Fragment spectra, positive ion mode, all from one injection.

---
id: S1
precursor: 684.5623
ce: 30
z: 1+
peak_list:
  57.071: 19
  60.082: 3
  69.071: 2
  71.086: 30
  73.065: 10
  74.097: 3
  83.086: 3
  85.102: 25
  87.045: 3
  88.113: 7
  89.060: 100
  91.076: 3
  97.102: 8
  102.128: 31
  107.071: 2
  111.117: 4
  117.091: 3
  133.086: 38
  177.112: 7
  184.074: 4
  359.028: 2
Ion formula C36H78NO10+; adduct and structure open. Class: Organooxygen compounds. Confidence 0.99. Eluted at 13.3 min.
Assigned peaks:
  57.071 = C4H9+
  71.086 = C5H11+
  73.065 = C4H9O+
  85.102 = C6H13+
  97.102 = C7H13+

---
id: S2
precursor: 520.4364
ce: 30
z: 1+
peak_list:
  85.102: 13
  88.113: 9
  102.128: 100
The ion is best explained as C32H58NO4+. Eluted at 13.4 min.
Assigned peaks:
  85.102 = C6H13+
  88.113 = C5H14N+
  102.128 = C6H16N+

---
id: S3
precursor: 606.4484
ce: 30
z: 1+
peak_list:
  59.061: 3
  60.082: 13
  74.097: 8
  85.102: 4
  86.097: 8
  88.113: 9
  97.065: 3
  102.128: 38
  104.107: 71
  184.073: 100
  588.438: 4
[M+H]+ of LPC 24:1, C32H64NO7P (rule-based lipid annotation). Eluted at 13.9 min.
Assigned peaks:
  60.082 = C3H10N+
  74.097 = C4H12N+
  85.102 = C6H13+
  86.097 = C5H12N+
  88.113 = C5H14N+
  102.128 = C6H16N+
  104.107 = C5H14NO+
  184.073 = C5H15NO4P+
  588.438 = C32H63NO6P+

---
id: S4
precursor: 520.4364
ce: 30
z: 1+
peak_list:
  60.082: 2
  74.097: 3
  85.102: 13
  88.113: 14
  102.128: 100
Level 4: C32H58NO4+. Eluted at 13.9 min.
Assigned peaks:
  85.102 = C6H13+
  88.113 = C5H14N+
  102.128 = C6H16N+

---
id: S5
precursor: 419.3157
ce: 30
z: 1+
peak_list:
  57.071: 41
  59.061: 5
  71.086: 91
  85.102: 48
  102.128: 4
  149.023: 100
No annotation. Eluted at 13.6 min.

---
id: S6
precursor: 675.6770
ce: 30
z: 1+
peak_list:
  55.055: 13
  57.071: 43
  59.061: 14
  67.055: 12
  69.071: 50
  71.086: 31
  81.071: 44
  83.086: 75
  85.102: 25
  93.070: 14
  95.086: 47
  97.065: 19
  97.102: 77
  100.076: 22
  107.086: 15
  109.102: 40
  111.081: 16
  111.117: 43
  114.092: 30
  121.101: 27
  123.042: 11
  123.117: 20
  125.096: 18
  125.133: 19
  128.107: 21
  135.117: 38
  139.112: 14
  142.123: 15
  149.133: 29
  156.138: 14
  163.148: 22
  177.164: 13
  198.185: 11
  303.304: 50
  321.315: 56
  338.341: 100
Ion formula C44H87N2O2+; adduct and structure open. Confidence 0.99. Eluted at 13.5 min.
Assigned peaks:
  55.055 = C4H7+
  57.071 = C4H9+
  59.061 = C2H7N2+
  67.055 = C5H7+
  69.071 = C5H9+
  71.086 = C5H11+
  81.071 = C6H9+
  83.086 = C6H11+
  85.102 = C6H13+
  93.070 = C7H9+
  95.086 = C7H11+
  97.065 = C6H9O+
  97.102 = C7H13+
  100.076 = C5H10NO+
  107.086 = C8H11+
  109.102 = C8H13+
  111.081 = C7H11O+
  111.117 = C8H15+
  114.092 = C6H12NO+
  121.101 = C9H13+
  123.117 = C9H15+
  125.096 = C8H13O+
  125.133 = C9H17+
  128.107 = C7H14NO+
  135.117 = C10H15+
  139.112 = C9H15O+
  142.123 = C8H16NO+
  149.133 = C11H17+
  156.138 = C9H18NO+
  163.148 = C12H19+
  177.164 = C13H21+
  198.185 = C12H24NO+
  303.304 = C22H39+
  321.315 = C22H41O+
  338.341 = C22H44NO+

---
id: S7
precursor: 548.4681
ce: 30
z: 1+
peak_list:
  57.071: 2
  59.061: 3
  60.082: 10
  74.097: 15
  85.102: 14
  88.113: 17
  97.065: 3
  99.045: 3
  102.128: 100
The ion is best explained as C34H62NO4+. Eluted at 14.0 min.
Assigned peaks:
  60.082 = C3H10N+
  74.097 = C4H12N+
  85.102 = C6H13+
  88.113 = C5H14N+
  102.128 = C6H16N+

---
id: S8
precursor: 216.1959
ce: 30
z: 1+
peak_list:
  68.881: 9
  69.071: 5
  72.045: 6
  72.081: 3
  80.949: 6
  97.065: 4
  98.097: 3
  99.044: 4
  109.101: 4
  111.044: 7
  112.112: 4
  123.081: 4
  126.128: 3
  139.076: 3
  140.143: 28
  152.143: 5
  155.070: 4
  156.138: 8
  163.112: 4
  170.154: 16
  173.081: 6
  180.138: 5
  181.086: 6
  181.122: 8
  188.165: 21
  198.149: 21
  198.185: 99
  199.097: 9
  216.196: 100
C12H26NO2+; most likely C12H25NO2 as [M+H]+. No structure assigned. Confidence 0.81. Eluted at 13.5 min.
Assigned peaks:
  69.071 = C5H9+
  72.045 = C3H6NO+
  97.065 = C6H9O+
  109.101 = C8H13+
  140.143 = C9H18N+
  152.143 = C10H18N+
  156.138 = C9H18NO+
  170.154 = C10H20NO+
  188.165 = C10H22NO2+
  198.185 = C12H24NO+
  216.196 = precursor

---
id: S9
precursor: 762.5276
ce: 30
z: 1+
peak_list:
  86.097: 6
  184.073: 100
C40H77NO10P+; most likely C40H76NO10P as [M+H]+. No structure assigned. Confidence 0.96. Eluted at 14.0 min.
Assigned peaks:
  86.097 = C5H12N+
  184.073 = C5H15NO4P+

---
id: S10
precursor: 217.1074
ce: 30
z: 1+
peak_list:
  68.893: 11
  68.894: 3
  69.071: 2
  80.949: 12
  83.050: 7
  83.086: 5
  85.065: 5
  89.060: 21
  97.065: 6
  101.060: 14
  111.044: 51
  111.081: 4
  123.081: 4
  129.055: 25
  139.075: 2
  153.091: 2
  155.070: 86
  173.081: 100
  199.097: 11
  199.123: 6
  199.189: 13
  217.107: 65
Ion formula C10H17O5+; adduct and structure open. Confidence 0.99. Eluted at 13.8 min.
Assigned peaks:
  83.050 = C5H7O+
  83.086 = C6H11+
  85.065 = C5H9O+
  89.060 = C4H9O2+
  97.065 = C6H9O+
  101.060 = C5H9O2+
  111.044 = C6H7O2+
  111.081 = C7H11O+
  123.081 = C8H11O+
  129.055 = C6H9O3+
  155.070 = C8H11O3+
  173.081 = C8H13O4+
  199.097 = C10H15O4+
  217.107 = precursor

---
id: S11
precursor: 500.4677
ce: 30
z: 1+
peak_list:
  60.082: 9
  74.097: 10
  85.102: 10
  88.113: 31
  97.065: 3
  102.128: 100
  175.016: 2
Formula only (level 4): ion C30H62NO4+; adduct uncertain. Eluted at 13.8 min.
Assigned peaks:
  60.082 = C3H10N+
  74.097 = C4H12N+
  85.102 = C6H13+
  88.113 = C5H14N+
  102.128 = C6H16N+

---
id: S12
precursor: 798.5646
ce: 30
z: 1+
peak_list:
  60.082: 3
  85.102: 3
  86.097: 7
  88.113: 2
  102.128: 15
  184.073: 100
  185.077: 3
[M+H]+ of PC 36:4;O, C44H80NO9P. Confidence 0.92. Eluted at 14.0 min.
Assigned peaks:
  86.097 = C5H12N+
  102.128 = C6H16N+
  184.073 = C5H15NO4P+

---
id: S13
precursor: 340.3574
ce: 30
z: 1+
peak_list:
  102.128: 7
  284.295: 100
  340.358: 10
Ion formula C22H46NO+; adduct and structure open. Confidence 0.97. Eluted at 13.9 min.
Assigned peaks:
  102.128 = C6H16N+
  284.295 = C18H38NO+
  340.358 = precursor

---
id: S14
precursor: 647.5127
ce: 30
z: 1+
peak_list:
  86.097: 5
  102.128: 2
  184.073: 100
[M+H]+ of SM 30:1;O2, C35H71N2O6P (rule-based lipid annotation). Eluted at 14.4 min.
Assigned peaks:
  86.097 = C5H12N+
  184.073 = C5H15NO4P+

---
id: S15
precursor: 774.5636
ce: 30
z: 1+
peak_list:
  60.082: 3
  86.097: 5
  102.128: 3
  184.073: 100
Ion formula C42H81NO9P+; adduct and structure open. Confidence 0.92. Eluted at 13.9 min.
Assigned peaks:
  86.097 = C5H12N+
  184.073 = C5H15NO4P+

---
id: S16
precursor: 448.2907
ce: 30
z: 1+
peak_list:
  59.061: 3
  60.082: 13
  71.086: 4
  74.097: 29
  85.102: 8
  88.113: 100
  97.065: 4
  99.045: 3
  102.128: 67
Level 4: C22H42NO8+. Eluted at 13.6 min.
Assigned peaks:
  85.102 = C6H13+
  97.065 = C6H9O+

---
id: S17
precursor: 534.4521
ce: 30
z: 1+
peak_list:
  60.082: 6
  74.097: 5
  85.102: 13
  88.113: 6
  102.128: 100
The ion is best explained as C33H60NO4+. Eluted at 13.8 min.
Assigned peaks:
  60.082 = C3H10N+
  74.097 = C4H12N+
  85.102 = C6H13+
  88.113 = C5H14N+
  102.128 = C6H16N+

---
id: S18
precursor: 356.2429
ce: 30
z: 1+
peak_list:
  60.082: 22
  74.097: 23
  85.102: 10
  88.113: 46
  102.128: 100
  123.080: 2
Tentative composition C19H34NO5+. Confidence 0.87. Eluted at 13.4 min.
Assigned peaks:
  60.082 = C3H10N+
  74.097 = C4H12N+
  85.102 = C6H13+
  88.113 = C5H14N+
  102.128 = C6H16N+
Chance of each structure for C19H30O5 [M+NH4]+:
  Dodecyl gallate, CCCCCCCCCCCCOC(=O)c1cc(O)c(O)c(O)c1 (18%)
  none of these (82%)

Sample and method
Source: Homo sapiens
Acquired on: Thermo Q Exactive Orbitrap
Study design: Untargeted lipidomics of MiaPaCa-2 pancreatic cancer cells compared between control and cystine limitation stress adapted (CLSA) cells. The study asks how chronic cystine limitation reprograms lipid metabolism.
Sample: material: pancreatic cancer cells; strain: MiaPaCa-2; extract: methanol/MTBE/water lipid extraction (upper MTBE phase); chromatography: Reversed phase; Cadenza CD-C18 HPLC column (3.0 μm) 2.0 mm i.d. x 150 mm length (Imtakt, CD025)
Data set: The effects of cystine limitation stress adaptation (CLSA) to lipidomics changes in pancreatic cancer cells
